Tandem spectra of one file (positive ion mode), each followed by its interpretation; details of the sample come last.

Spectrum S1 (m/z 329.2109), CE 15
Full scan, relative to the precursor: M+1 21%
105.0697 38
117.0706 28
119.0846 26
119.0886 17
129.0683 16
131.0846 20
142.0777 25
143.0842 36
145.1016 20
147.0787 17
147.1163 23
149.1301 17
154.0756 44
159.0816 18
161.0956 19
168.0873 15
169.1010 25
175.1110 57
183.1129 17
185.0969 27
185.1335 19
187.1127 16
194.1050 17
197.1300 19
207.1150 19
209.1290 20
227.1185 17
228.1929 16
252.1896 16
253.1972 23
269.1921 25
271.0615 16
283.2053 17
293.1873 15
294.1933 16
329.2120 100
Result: Composition C21H29O3+; not identified further. It comes off at 6.3 min.
Possible structures (probability): 0.20 21-hydroxy-5beta-pregnane-3,11,20-trione, CC12CC(=O)C3C(CCC4CC(=O)CCC43C)C1CCC2C(=O)CO as [M+H-H2O]+; 0.16 CC12CCCC=C1CCC1C2C(=O)CC2(C)C1CCC2(O)C(=O)CO as [M+H-H2O]+; 0.05 Nomegestrol, CC(=O)C1(O)CCC2C3C=C(C)C4=CC(=O)CCC4C3CCC21C as [M+H]+; 0.59 something else

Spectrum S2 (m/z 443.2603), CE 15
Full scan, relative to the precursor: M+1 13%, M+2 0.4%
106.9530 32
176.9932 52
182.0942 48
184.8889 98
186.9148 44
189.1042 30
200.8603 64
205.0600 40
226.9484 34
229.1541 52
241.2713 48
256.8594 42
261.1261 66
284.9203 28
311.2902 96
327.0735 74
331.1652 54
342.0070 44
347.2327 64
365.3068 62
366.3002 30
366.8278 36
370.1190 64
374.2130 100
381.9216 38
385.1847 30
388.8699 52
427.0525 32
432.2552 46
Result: No annotation. It comes off at 9.5 min.

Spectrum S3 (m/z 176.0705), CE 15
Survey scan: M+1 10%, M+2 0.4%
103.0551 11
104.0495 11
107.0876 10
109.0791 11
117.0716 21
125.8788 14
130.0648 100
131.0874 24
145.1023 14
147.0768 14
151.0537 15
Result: Ion C10H10NO2+, likely [M+H]+ of C10H9NO2; structure open. It comes off at 4.4 min.
Possible structures for C10H9NO2 [M+H]+ (probability): 0.11 Indole-3-acetic acid, O=C(O)Cc1c[nH]c2ccccc12; 0.89 something else

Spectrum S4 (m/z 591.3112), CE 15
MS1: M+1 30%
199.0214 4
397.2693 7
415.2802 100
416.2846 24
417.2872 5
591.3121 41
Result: C30H48O10, [M+Na]+, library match (level 2). SMILES CC(CCC(=O)O)C1CCC2C3CCC4CC(OC5OC(C(=O)O)C(O)C(O)C5O)CCC4(C)C3CC(O)C12C Regioisomers cannot be ruled out by MS2. It comes off at 6.9 min.

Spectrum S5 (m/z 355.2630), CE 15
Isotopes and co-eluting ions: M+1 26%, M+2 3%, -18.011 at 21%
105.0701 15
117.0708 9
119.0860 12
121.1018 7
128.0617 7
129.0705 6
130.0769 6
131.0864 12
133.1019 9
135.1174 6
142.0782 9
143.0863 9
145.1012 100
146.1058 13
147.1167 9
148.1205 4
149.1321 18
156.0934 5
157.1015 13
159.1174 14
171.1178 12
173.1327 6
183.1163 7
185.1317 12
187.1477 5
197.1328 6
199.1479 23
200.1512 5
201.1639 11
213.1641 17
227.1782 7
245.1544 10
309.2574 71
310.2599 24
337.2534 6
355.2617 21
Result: Composition C24H35O2+; not identified further. Likely class: Steroids and steroid derivatives. It comes off at 7.8 min.

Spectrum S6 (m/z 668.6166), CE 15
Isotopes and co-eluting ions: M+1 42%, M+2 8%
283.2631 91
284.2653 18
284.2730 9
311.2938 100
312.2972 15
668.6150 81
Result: Tentative composition C41H82NO5+. It comes off at 9.8 min.

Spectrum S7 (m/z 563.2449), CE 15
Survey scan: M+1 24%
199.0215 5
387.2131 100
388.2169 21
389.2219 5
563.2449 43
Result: Ion C27H40NaO11+, likely [M+Na]+ of C27H40O11; structure open. It comes off at 6.3 min.
Possible structures for C27H40O11 [M+Na]+ (probability): 0.17 Tetrahydroaldosterone-3-glucuronide, CC12CCC(OC3OC(C(=O)O)C(O)C(O)C3O)CC1CCC1C2C2CC3(C(O)O2)C(C(=O)CO)CCC13; 0.12 CC12CCC(O)CC1CCC1C2C(=O)CC2(C)C1CCC2(O)C(=O)COC1OC(C(=O)O)C(O)C(O)C1O; 0.71 something else

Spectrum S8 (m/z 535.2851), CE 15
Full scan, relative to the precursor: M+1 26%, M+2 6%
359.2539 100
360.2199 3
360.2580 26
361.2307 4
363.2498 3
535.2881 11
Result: Ion C27H44NaO9+, likely [M+Na]+ of C27H44O9; structure open. Likely class: Steroids and steroid derivatives. It comes off at 6.9 min.
Possible structures for C27H44O9 [M+Na]+ (probability): 0.09 Pregnanetriol 3a-O-b-glucuronide, CC(O)C1(O)CCC2C3CCC4CC(OC5OC(C(=O)O)C(O)C(O)C5O)CCC4(C)C3CCC21C; 0.04 CC(O)C1CCC2C3CC(O)C4CC(OC5OC(C(=O)O)C(O)C(O)C5O)CCC4(C)C3CCC12C; 0.87 something else

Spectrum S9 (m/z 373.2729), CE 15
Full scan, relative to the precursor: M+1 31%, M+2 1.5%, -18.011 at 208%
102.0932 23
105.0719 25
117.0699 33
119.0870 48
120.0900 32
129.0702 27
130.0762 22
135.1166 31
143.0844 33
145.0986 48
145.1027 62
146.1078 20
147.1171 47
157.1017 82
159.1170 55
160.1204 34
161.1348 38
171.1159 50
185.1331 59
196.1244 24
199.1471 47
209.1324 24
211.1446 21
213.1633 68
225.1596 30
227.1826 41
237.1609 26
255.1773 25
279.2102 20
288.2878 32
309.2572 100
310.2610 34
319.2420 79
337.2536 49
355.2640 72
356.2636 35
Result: Composition C24H37O3+; not identified further. Likely class: Steroids and steroid derivatives. It comes off at 7.8 min.

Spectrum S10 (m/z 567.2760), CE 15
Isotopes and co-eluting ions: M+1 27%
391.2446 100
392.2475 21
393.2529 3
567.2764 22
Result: Ion C27H44NaO11+, likely [M+Na]+ of C27H44O11; structure open. It comes off at 5.3 min.

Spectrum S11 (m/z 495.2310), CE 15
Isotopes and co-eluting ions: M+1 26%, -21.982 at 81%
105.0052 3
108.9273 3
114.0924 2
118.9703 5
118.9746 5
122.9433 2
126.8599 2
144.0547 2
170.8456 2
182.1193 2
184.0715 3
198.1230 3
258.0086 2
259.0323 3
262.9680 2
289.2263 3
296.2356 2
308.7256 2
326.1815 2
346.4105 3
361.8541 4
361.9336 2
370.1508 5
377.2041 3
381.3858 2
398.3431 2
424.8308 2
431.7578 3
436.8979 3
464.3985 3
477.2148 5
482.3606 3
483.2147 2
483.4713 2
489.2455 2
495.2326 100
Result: No confident match or formula. It comes off at 8.3 min.

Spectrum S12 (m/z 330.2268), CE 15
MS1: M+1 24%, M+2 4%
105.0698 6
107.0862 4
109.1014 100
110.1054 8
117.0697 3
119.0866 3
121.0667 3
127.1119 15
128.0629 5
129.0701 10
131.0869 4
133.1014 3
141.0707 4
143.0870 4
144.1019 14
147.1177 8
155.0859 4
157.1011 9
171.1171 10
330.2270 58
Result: Composition C17H32NO5+; not identified further. It comes off at 5.9 min.

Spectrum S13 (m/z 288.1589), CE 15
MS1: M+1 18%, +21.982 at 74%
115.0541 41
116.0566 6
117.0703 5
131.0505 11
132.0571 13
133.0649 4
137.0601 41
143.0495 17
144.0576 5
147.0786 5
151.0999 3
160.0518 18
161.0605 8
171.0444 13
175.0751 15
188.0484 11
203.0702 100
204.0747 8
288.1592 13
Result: Composition C17H22NO3+; not identified further. It comes off at 7.0 min.

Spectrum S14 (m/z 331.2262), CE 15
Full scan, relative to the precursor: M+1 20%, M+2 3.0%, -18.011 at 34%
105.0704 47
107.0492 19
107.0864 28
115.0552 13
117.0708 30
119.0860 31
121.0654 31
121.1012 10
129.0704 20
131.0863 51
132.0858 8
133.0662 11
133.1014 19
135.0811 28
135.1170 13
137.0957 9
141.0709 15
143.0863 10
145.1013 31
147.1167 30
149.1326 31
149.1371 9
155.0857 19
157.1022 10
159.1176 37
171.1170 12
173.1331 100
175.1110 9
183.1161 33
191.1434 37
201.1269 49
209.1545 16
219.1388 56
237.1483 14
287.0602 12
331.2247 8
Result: Composition C21H31O3+; not identified further. It comes off at 6.2 min.

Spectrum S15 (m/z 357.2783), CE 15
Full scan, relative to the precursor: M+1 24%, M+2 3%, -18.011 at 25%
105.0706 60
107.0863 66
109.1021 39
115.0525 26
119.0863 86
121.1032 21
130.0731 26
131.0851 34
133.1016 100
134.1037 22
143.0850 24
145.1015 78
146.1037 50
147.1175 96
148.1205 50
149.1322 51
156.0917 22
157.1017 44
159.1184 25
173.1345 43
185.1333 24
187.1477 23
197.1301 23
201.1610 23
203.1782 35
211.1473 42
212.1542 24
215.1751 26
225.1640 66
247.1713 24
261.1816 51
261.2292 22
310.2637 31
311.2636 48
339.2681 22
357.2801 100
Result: Composition C24H37O2+; not identified further. It comes off at 7.2 min.

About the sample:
MS platform: Waters SYNAPT G2-S
